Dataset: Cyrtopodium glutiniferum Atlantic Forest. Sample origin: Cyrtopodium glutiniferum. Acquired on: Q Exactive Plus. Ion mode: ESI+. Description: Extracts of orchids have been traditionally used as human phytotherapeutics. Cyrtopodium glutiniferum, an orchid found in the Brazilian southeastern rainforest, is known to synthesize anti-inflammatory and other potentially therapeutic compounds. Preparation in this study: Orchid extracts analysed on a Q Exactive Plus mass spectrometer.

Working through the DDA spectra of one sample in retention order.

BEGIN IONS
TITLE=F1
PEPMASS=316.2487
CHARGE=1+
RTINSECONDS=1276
316.2491 61 C17H34NO4+ (precursor)
299.2416 4
298.2383 13 C17H32NO3+
228.2044 10
227.2010 47 C14H27O2+
134.0816 23 C5H12NO3+
117.0746 6
116.0711 100 C5H10NO2+
109.1018 3
95.0862 7 C7H11+
88.0764 14 C4H10NO+
85.1019 4
81.0706 3
73.0292 78 C3H5O2+
71.0863 7 C5H11+
70.0660 15 C4H8N+
67.0551 3
57.0708 10 C4H9+
END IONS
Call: Composition C17H34NO4+; not identified further. Likely class: Fatty Acyls. (p = 1.00)

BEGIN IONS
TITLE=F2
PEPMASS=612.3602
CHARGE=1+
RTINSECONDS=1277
325.1133 8 C12H21O10+
271.2277 6 C16H31O3+
225.2216 9 C15H29O+
164.0637 8
163.0605 98 C6H11O5+
145.0500 39 C6H9O4+
127.0395 33 C6H7O3+
109.0290 6 C6H5O2+
99.0448 4 C5H7O2+
97.0291 10 C5H5O2+
95.0862 9 C7H11+
91.0397 9 C3H7O3+
87.0449 5 C4H7O2+
85.0291 100 C4H5O2+
81.0342 5 C5H5O+
73.0293 6 C3H5O2+
69.0343 15 C4H5O+
61.0293 8 C2H5O2+
END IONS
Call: Ion C28H54NO13+, likely [M+NH4]+ of C28H50O13; structure open. Likely class: Fatty Acyls. (p = 0.96)

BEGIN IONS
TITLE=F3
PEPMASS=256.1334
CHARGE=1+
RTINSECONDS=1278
240.0974 17
229.1421 1
228.1397 4
225.0736 6
203.1801 2
158.0686 20
157.0652 100 C11H9O+
129.0704 15 C10H9+
128.0626 4
123.1174 1
115.0547 1
109.1018 3
97.1017 3
95.0863 8 C7H11+
83.0862 2
81.0705 5 C6H9+
69.0706 4
67.0551 3
END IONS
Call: Composition C16H18NO2+; not identified further. (p = 0.98)

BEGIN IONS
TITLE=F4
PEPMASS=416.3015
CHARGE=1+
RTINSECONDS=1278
416.2988 17 C22H42NO6+ (precursor)
399.2977 13
398.2913 45 C22H40NO5+
381.2833 9
380.2798 31
279.2326 7 C18H31O2+
121.1015 8 C9H13+
120.0660 100 C4H10NO3+
109.1019 3
102.0556 60 C4H8NO2+
95.0861 4
93.0704 4 C7H9+
81.0705 11 C6H9+
74.0609 79 C3H8NO+
69.0705 7 C5H9+
67.0549 4
57.0708 13 C4H9+
56.0504 17 C3H6N+
END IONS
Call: Ion C22H42NO6+, likely [M+H]+ of C22H41NO6; structure open. Likely class: Carboxylic acids and derivatives. (p = 0.97)

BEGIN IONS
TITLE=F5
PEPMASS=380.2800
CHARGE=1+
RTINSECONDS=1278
380.2831 30 C22H38NO4+ (precursor)
362.2680 2
261.2203 8
243.2097 6
145.1005 3
133.1010 2
121.1012 8 C9H13+
121.0691 3
120.0661 100 C4H10NO3+
107.0858 8 C8H11+
102.0557 37 C4H8NO2+
95.0856 7 C7H11+
93.0706 13 C7H9+
81.0703 9 C6H9+
79.0547 6 C6H7+
74.0608 48 C3H8NO+
67.0548 8 C5H7+
56.0504 12 C3H6N+
END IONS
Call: Composition C22H38NO4+; not identified further. Likely class: Carboxylic acids and derivatives. Possibly formed in the source. (p = 1.00) May be an in-source fragment of F4.

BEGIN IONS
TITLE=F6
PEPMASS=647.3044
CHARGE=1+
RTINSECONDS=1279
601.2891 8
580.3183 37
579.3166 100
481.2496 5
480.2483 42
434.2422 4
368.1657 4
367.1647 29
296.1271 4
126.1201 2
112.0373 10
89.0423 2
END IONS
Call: No confident match or formula.

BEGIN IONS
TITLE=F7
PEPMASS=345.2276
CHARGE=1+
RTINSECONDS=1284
327.2162 12
309.2085 5
199.1694 17 C12H23O2+
163.1487 4 C12H19+
147.0651 20 C6H11O4+
129.0550 27 C6H9O3+
121.1016 4 C9H13+
111.0445 24 C6H7O2+
107.0859 5 C8H11+
107.0497 100 C7H7O+
101.0603 35 C5H9O2+
97.1016 5 C7H13+
90.9771 13
83.0862 5 C6H11+
83.0498 15 C5H7O+
81.0705 5 C6H9+
73.0291 19 C3H5O2+
55.0551 5 C4H7+
END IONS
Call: Ion C18H33O6+, likely [M+H]+ of C18H32O6; structure open. (p = 0.76).
Chance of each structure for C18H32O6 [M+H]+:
O=C(O)CCCCCCCCCCCOC(=O)CCCCC(=O)O (in silico) 0.19
not listed 0.81

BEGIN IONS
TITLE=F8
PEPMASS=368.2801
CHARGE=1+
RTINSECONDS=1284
351.2761 16
350.2684 11
261.2211 10
135.1172 5 C10H15+
121.1016 10 C9H13+
109.1016 12 C8H13+
107.0862 10 C8H11+
106.0503 13 C3H8NO3+
105.0706 4 C8H9+
96.9225 4
95.0863 22 C7H11+
93.0703 11 C7H9+
90.0557 100 C3H8NO2+
89.0603 10
81.0707 20 C6H9+
79.0549 9 C6H7+
71.0864 7 C5H11+
67.0549 15 C5H7+
END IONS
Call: Composition C21H38NO4+; not identified further. Likely class: Carboxylic acids and derivatives. (p = 1.00)

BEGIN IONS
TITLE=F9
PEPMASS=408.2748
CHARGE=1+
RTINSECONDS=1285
408.2748 49 C23H38NO5+ (precursor)
261.2221 19 C18H29O+
243.2119 11 C18H27+
195.1232 44
177.1635 7 C13H21+
149.1326 8 C11H17+
148.0609 100 C5H10NO4+
130.0504 67 C5H8NO3+
109.1019 8 C8H13+
107.0858 17 C8H11+
102.0557 49 C4H8NO2+
95.0861 20 C7H11+
93.0705 9 C7H9+
90.9772 8
89.0602 24
84.0451 68 C4H6NO+
81.0706 18 C6H9+
67.0549 12 C5H7+
END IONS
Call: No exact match. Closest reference: FA 19:2 amide of glutamic acid ([M+H]+ 424.3057), shifted by -16.0313 (-CH4). Formula C23H37NO5, [M+H]+. The scaffold is a hypothesis.

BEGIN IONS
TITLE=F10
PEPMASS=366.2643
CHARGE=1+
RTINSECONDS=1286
366.2650 40 C21H36NO4+ (precursor)
348.2563 5
277.2167 6
261.2221 14
243.2115 7 C18H27+
135.1171 4 C10H15+
131.0861 4 C10H11+
121.1017 7 C9H13+
109.1017 4 C8H13+
107.0861 8 C8H11+
106.0505 100 C3H8NO3+
95.0862 11 C7H11+
93.0706 12 C7H9+
88.0400 16 C3H6NO2+
81.0706 13 C6H9+
79.0549 8 C6H7+
67.0551 8 C5H7+
60.0453 39 C2H6NO+
END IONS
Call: [M+H]+ of FA 18:3 amide of serine, C21H35NO4; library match, given at the level the spectrum supports. The chain is known only by its carbons and double bonds. Class: N-acyl amide.

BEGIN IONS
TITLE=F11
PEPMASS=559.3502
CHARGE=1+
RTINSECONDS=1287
559.3531 31 C30H47N4O6+ (precursor)
531.3578 7 C29H47N4O5+
461.2842 14
460.2813 40 C25H38N3O5+
348.1997 6
347.1974 29 C19H27N2O4+
277.1632 9
276.1602 47 C16H22NO3+
258.1491 6 C16H20NO2+
249.1686 7
248.1651 49 C15H22NO2+
230.1541 21 C15H20NO+
185.1291 5 C9H17N2O2+
159.0809 12 C11H11O+
157.1340 14 C8H17N2O+
98.0970 6 C6H12N+
86.0971 44 C5H12N+
72.0816 100 C4H10N+
END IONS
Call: Ion C30H47N4O6+, likely [M+H]+ of C30H46N4O6; structure open. Likely class: Peptidomimetics. (p = 0.98)

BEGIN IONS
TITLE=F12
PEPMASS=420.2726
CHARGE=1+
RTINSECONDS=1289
420.2743 100 C22H39NNaO5+ (precursor)
403.2659 18
402.2626 79 C22H37NNaO4+
384.2502 2
379.1168 2
340.2629 1
312.1320 1
311.1281 4
249.8697 1
226.9524 2
219.9432 1
216.9235 2
212.9237 1
142.9392 2
142.0479 20 C4H9NNaO3+
132.9875 1
90.9774 3
80.9485 5
END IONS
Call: Ion C22H39NNaO5+, likely [M+Na]+ of C22H39NO5; structure open. (p = 0.98)

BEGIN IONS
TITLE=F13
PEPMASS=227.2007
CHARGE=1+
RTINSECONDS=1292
191.1800 48 C14H23+
171.0659 15
151.1484 69 C11H19+
149.1329 34 C11H17+
135.1173 30
123.1173 34 C9H15+
121.1016 47 C9H13+
109.1017 96 C8H13+
107.0861 29 C8H11+
100.1127 63
95.0862 100 C7H11+
93.0705 15 C7H9+
85.0654 25 C5H9O+
83.0862 41 C6H11+
81.0706 33 C6H9+
69.0707 74 C5H9+
67.0550 19 C5H7+
57.0708 24 C4H9+
END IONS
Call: Ion C14H27O2+, likely [M+H]+ of C14H26O2; structure open. (p = 0.93)

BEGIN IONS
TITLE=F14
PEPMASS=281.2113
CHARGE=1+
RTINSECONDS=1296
281.2117 100 C17H29O3+ (precursor)
263.2013 43 C17H27O2+
137.0964 21 C9H13O+
123.0808 11 C8H11O+
121.1014 12 C9H13+
109.1016 14 C8H13+
107.0861 17 C8H11+
105.0704 10 C8H9+
95.0862 32 C7H11+
95.0496 9 C6H7O+
93.0707 21 C7H9+
91.0548 13 C7H7+
85.0654 18 C5H9O+
81.0705 22 C6H9+
79.0549 16 C6H7+
69.0706 15 C5H9+
67.0551 19 C5H7+
57.0709 21 C4H9+
END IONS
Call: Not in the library, but it fragments like FA 18:3;O offset by -14.0157 = -CH2. So [M+H]+ of C17H28O3. Probably one CH2 fewer (demethylated form or lower homolog); the site is not known. Treat the relationship as a lead only.

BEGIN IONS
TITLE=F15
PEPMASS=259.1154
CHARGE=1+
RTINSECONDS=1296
259.1156 100 C16H19OS+ (precursor)
243.1162 15
242.1128 61 C16H18S+•
228.0926 1
227.0892 4 C15H15S+
212.0659 1
209.1332 1
153.0371 8 C8H9OS+
151.0992 2
137.0403 2
136.0345 24 C8H8S+•
135.0267 3 C8H7S+
126.0459 1
125.0424 22 C7H9S+
109.0652 2
105.0705 5 C8H9+
92.0627 3
91.0549 5 C7H7+
END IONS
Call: Composition C16H19OS+; not identified further. (p = 0.96)

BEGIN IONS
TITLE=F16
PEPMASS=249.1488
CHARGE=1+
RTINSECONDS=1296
249.1492 100 C15H21O3+ (precursor)
232.1421 23
232.1083 11
231.1384 98 C15H19O2+
189.1277 9 C13H17O+
179.0706 59 C10H11O3+
175.0755 14 C11H11O2+
151.0758 9 C9H11O2+
133.1013 9 C10H13+
123.0806 9 C8H11O+
121.1017 30 C9H13+
119.0859 9 C9H11+
113.0237 14 C5H5O3+
105.0703 8 C8H9+
95.0863 20 C7H11+
81.0706 36 C6H9+
79.0549 13 C6H7+
69.0706 10 C5H9+
END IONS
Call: Ion C15H21O3+, likely [M+H]+ of C15H20O3; structure open. (p = 0.75)

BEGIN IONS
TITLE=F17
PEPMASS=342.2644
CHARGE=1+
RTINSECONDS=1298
342.2664 10 C19H36NO4+ (precursor)
301.1407 5
298.2104 24
297.2069 100 C17H29O4+
280.1983 10
279.1952 26
251.2006 13
240.2328 64 C15H30NO+
233.1900 6
183.1747 3
111.0447 5 C6H7O2+
109.1019 4 C8H13+
95.0862 10 C7H11+
81.0706 5 C6H9+
80.9484 3
69.0708 3
67.0551 5 C5H7+
57.0707 4
END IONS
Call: Composition C19H36NO4+; not identified further. (p = 1.00)

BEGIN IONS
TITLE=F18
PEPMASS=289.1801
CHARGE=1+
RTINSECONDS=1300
289.1805 16 C18H25O3+ (precursor)
271.1704 2
243.1748 1
183.1385 3
177.1278 4 C12H17O+
173.0965 1
108.0530 10
107.0497 100 C7H7O+
END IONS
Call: Composition C18H25O3+; not identified further. (p = 1.00)

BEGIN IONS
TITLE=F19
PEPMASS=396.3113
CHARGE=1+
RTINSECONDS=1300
396.3155 21 C23H42NO4+ (precursor)
378.3058 9
378.2581 6
351.3085 8
350.3065 20 C22H40NO2+
121.1013 6 C9H13+
120.0660 24 C4H10NO3+
118.0867 33 C5H12NO2+
102.0556 14 C4H8NO2+
95.0862 10 C7H11+
93.0706 6 C7H9+
81.0706 10 C6H9+
79.0553 6 C6H7+
74.0608 16 C3H8NO+
73.0849 6
72.0816 100 C4H10N+
67.0550 7 C5H7+
55.0552 6 C4H7+
END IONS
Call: Composition C23H42NO4+; not identified further. Likely class: Carboxylic acids and derivatives. (p = 1.00)

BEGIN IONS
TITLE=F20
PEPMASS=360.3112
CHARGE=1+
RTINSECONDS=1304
342.2093 5
320.1842 5
319.1839 12
298.2471 21
297.2430 100 C18H33O3+
279.2324 26 C18H31O2+
261.2214 4
176.1076 10
170.0600 4
145.1012 3
121.1019 5 C9H13+
109.1019 4
107.0858 4
95.0861 12 C7H11+
93.0707 5 C7H9+
81.0705 18 C6H9+
69.0705 4
67.0550 6 C5H7+
END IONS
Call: Ion C20H42NO4+, likely [M+NH4]+ of C20H38O4; structure open. (p = 0.95)

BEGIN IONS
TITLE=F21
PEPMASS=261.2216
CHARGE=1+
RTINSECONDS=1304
261.2218 100 C18H29O+ (precursor)
243.2112 11 C18H27+
149.1333 10 C11H17+
147.1172 9 C11H15+
135.1172 20 C10H15+
131.0859 10 C10H11+
121.1017 24 C9H13+
119.0863 10 C9H11+
109.1018 12 C8H13+
107.0861 28 C8H11+
105.0704 10 C8H9+
95.0863 19 C7H11+
93.0705 45 C7H9+
91.0548 9 C7H7+
90.9773 13
81.0706 22 C6H9+
79.0549 26 C6H7+
67.0550 17 C5H7+
END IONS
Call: Composition C18H29O+; not identified further. (p = 1.00)

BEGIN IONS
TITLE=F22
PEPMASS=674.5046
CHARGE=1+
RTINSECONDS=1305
674.5090 14 C33H72NO12+ (precursor)
657.4755 7
532.0378 2
360.2209 21
359.2176 20
324.3004 2
291.2177 2
288.0881 2
233.1752 11 C12H25O4+
175.1334 18 C9H19O3+
117.0914 27 C6H13O2+
115.0758 3
99.0807 2
65.9542 1
59.0500 100 C3H7O+
57.0345 5 C3H5O+
53.0030 2
END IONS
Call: [M+NH4]+ of C33H68O12: PPG (11), CC(O)COC(C)COC(C)COC(C)COC(C)COC(C)COC(C)COC(C)COC(C)COC(C)COC(C)CO. Likely class: Organooxygen compounds. (p = 0.91).
Chance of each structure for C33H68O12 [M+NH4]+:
PPG (11), CC(O)COC(C)COC(C)COC(C)COC(C)COC(C)COC(C)COC(C)COC(C)COC(C)COC(C)CO 0.91
not listed 0.09

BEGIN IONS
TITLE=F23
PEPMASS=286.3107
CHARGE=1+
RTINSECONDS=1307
286.3110 100 C18H40NO+ (precursor)
231.2516 9
230.2483 46 C14H32NO+
213.2403 2
212.2375 7 C14H30N+
179.1069 2
174.1853 2 C10H24NO+
163.1485 5
149.1329 22
141.0551 6
109.1022 4 C8H13+
95.0861 2 C7H11+
93.0703 3
81.0706 7 C6H9+
71.0862 3 C5H11+
67.0550 4 C5H7+
62.0609 5 C2H8NO+
57.0708 6 C4H9+
END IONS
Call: Composition C18H40NO+; not identified further. (p = 0.99)

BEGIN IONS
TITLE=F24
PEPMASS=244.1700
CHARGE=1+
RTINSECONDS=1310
244.1702 84 C16H22NO+ (precursor)
227.1430 2
217.1006 2
189.1114 15
188.1075 100 C12H14NO+
173.0844 2
167.0825 2
135.0561 1
122.0606 2
121.0653 2
119.0736 2
111.0442 2
107.9671 1
95.0862 2
91.0546 2
83.0864 2
62.0609 13 C2H8NO+
57.0707 2
END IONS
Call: Composition C16H22NO+; not identified further. (p = 1.00).
Chance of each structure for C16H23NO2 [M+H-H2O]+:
Bufuralol, CCc1cccc2cc(C(O)CNC(C)(C)C)oc12 0.30
not listed 0.70

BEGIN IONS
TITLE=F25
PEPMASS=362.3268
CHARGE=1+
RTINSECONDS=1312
362.3273 100 C20H44NO4+ (precursor)
345.2431 3
315.3101 2
314.3061 10 C19H40NO2+
271.2829 6
270.2798 24 C17H36NO+
226.9522 3
195.1386 3 C12H19O2+
166.1078 3 C6H16NO4+
132.1024 7 C6H14NO2+
104.0713 3 C4H10NO2+
90.9773 8
88.0764 25 C4H10NO+
86.0607 6 C4H8NO+
74.0607 5 C3H8NO+
58.0661 5 C3H8N+
57.0706 3 C4H9+
56.0502 3 C3H6N+
END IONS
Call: Composition C20H44NO4+; not identified further. Likely class: Organonitrogen compounds. (p = 0.97).
Chance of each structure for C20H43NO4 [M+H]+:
3-[2,3-dihydroxypropyl(tetradecyl)amino]propane-1,2-diol, CCCCCCCCCCCCCCN(CC(O)CO)CC(O)CO 0.23
not listed 0.77

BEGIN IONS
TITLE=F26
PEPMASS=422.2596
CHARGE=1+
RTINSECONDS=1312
422.2603 100 C29H32N3+ (precursor)
406.2336 1
393.2173 1
392.2139 2 C27H26N3+
379.2005 3
378.1977 15 C26H24N3+
302.1742 1
301.1710 3 C21H21N2+
286.1481 1
274.1425 1
273.1396 5 C19H17N2+
257.1082 3 C18H13N2+
244.1011 1
230.0979 1 C17H12N+
90.9772 1
89.0604 1
END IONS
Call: Composition C29H32N3+; not identified further. Likely class: Benzene and substituted derivatives. (p = 0.96)

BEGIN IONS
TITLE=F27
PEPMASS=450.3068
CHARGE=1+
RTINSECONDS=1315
271.2272 10 C16H31O3+
225.2217 38 C15H29O+
207.2112 9 C15H27+
145.0499 33 C6H9O4+
127.0394 23 C6H7O3+
123.1174 7 C9H15+
109.1017 9 C8H13+
109.0289 8 C6H5O2+
97.0291 25 C5H5O2+
95.0862 19 C7H11+
85.0291 100 C4H5O2+
83.0862 6 C6H11+
81.0706 10 C6H9+
81.0341 6 C5H5O+
69.0706 6 C5H9+
69.0343 15 C4H5O+
67.0551 5 C5H7+
61.0293 10 C2H5O2+
END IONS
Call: Ion C22H44NO8+, likely [M+NH4]+ of C22H40O8; structure open. (p = 0.95)

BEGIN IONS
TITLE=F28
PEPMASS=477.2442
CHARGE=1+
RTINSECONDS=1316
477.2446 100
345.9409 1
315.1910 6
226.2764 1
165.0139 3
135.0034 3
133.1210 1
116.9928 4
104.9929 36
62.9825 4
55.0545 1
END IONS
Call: No annotation.

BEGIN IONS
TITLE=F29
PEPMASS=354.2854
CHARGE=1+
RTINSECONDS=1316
354.2880 4 C17H40NO6+ (precursor)
175.1333 8 C9H19O3+
163.1335 4
121.0865 5 C5H13O3+
119.0707 3
104.0791 6
103.0759 100 C5H11O2+
101.0968 4
91.0580 3
89.0603 4
87.0448 13 C4H7O2+
83.0862 1
59.0500 28 C3H7O+
57.0708 4
55.0550 2
END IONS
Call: Ion C17H40NO6+, likely [M+NH4]+ of C17H36O6; structure open. Likely class: Organooxygen compounds. (p = 0.95).
Chance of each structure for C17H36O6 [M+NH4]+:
CCCCOCCOCCOCOCCOCCOCCCC 0.42
not listed 0.58
